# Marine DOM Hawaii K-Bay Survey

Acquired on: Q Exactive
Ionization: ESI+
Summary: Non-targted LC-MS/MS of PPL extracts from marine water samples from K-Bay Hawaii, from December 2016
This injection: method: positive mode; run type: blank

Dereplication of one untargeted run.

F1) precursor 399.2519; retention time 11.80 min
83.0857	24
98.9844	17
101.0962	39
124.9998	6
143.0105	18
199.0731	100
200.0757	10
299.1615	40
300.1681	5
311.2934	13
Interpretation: Formula C18H39O7P, ion [M+H]+. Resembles Tri(butoxyethyl)phosphate (O(CCCC)CCOP(=O)(OCCOCCCC)OCCOCCCC) but not peak for peak; possibly an isomer.
Fragment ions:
83.0857 C6H11+
98.9844 H4O4P+
101.0962 C6H13O+
124.9998 C2H6O4P+
143.0105 C2H8O5P+
199.0731 C6H16O5P+
299.1615 C12H28O6P+

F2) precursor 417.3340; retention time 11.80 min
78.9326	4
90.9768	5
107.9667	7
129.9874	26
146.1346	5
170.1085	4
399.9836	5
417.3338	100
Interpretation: No confident match or formula.

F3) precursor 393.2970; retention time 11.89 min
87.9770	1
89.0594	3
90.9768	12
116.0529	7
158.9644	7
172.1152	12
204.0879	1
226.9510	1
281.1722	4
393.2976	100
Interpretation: No confident match or formula.

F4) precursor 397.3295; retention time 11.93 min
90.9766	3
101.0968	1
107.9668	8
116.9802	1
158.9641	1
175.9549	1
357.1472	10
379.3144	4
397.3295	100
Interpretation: No annotation.

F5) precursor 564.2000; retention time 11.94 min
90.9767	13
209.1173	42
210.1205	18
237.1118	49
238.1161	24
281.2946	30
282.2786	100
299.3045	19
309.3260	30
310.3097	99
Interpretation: Unknown.

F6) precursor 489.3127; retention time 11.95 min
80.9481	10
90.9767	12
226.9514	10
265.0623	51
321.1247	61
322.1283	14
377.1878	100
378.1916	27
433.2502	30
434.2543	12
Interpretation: Not annotated.

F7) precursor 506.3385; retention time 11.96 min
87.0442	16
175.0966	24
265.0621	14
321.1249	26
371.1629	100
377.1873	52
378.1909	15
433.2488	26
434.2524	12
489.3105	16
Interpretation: Not annotated.

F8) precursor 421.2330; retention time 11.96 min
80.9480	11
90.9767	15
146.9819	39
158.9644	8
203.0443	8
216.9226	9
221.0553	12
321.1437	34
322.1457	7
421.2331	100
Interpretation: C18H39NaO7P+; most likely C18H39O7P as [M+Na]+. No structure assigned. Likely class: Organic phosphoric acids and derivatives.
Fragment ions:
146.9819 C2H5NaO4P+
203.0443 C6H13NaO4P+
221.0553 C6H15NaO5P+
321.1437 C12H27NaO6P+
421.2331 precursor
Chance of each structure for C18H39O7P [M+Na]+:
Tri(butoxyethyl)phosphate, CCCCOCCOP(=O)(OCCOCCCC)OCCOCCCC: 16%
not listed: 84%

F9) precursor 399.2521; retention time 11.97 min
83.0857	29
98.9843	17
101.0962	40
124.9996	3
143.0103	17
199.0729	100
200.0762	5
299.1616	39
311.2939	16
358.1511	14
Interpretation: Formula C18H39O7P, ion [M+H]+. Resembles Tri(butoxyethyl)phosphate (CCCCOCCOP(=O)(OCCOCCCC)OCCOCCCC) but not peak for peak; possibly an isomer.
Fragment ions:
83.0857 C6H11+
98.9843 H4O4P+
101.0962 C6H13O+
124.9996 C2H6O4P+
143.0103 C2H8O5P+
199.0729 C6H16O5P+
299.1616 C12H28O6P+

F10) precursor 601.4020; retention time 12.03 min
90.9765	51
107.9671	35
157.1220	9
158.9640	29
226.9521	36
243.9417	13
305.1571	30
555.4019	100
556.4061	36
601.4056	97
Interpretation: No confident match or formula.

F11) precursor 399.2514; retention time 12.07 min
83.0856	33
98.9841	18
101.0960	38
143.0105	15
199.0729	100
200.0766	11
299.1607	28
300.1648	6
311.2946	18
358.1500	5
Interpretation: C18H39O7P, [M+H]+: Tri(butoxyethyl)phosphate or an isomer (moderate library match). CCCCOCCOP(=O)(OCCOCCCC)OCCOCCCC.
Fragment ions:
83.0856 C6H11+
98.9841 H4O4P+
101.0960 C6H13O+
143.0105 C2H8O5P+
199.0729 C6H16O5P+
299.1607 C12H28O6P+

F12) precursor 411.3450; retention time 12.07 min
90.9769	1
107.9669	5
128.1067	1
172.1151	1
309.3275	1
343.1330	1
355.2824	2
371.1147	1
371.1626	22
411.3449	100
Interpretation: Unknown.

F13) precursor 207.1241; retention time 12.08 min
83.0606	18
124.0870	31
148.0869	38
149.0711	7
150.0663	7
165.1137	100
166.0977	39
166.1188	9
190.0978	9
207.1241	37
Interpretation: Ion formula C10H15N4O+; adduct and structure open.
Fragment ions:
83.0606 C4H7N2+
124.0870 C6H10N3+ loss of C4H5NO
148.0869 C8H10N3+ loss of C2H5NO
149.0711 C8H9N2O+ loss of C2H6N2
150.0663 C7H8N3O+ loss of C3H7N
165.1137 C8H13N4+ loss of C2H2O
166.0977 C8H12N3O+ loss of C2H3N
190.0978 C10H12N3O+ loss of NH3
207.1241 precursor

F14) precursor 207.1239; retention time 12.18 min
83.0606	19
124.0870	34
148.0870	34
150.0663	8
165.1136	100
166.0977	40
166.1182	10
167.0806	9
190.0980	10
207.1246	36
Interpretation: Ion formula C10H15N4O+; adduct and structure open.
Fragment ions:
83.0606 C4H7N2+
124.0870 C6H10N3+ loss of C4H5NO
148.0870 C8H10N3+ loss of C2H5NO
150.0663 C7H8N3O+ loss of C3H7N
165.1136 C8H13N4+ loss of C2H2O
166.0977 C8H12N3O+ loss of C2H3N
190.0980 C10H12N3O+ loss of NH3
207.1246 precursor

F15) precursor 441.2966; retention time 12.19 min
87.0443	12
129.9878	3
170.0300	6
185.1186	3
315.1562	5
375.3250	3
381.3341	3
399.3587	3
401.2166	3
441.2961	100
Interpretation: Not annotated.

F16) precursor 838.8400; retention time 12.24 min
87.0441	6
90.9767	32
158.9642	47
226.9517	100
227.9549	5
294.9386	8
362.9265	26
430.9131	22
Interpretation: No annotation.

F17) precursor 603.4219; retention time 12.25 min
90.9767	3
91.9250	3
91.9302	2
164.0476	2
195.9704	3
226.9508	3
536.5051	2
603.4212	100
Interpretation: No annotation.

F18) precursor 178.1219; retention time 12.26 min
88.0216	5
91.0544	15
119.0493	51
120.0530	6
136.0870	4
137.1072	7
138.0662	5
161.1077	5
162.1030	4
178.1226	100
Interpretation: Ion formula C11H16NO+; adduct and structure open.
Fragment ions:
91.0544 C7H7+ loss of C4H9NO
119.0493 C8H7O+ loss of C3H9N
178.1226 precursor

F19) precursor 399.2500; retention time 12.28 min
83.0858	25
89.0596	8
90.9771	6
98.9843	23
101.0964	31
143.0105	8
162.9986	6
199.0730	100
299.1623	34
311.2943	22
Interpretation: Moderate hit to Tri(butoxyethyl)phosphate, C(C)CCOCCOP(=O)(OCCOCCCC)OCCOCCCC; C18H39O7P as [M+H]+. The formula is firmer than the structure.
Fragment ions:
83.0858 C6H11+
98.9843 H4O4P+
101.0964 C6H13O+
143.0105 C2H8O5P+
199.0730 C6H16O5P+
299.1623 C12H28O6P+

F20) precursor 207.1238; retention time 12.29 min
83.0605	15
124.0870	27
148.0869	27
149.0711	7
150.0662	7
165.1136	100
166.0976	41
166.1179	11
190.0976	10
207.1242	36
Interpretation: Ion formula C10H15N4O+; adduct and structure open.
Fragment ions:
83.0605 C4H7N2+
124.0870 C6H10N3+ loss of C4H5NO
148.0869 C8H10N3+ loss of C2H5NO
149.0711 C8H9N2O+ loss of C2H6N2
150.0662 C7H8N3O+ loss of C3H7N
165.1136 C8H13N4+ loss of C2H2O
166.0976 C8H12N3O+ loss of C2H3N
190.0976 C10H12N3O+ loss of NH3
207.1242 precursor
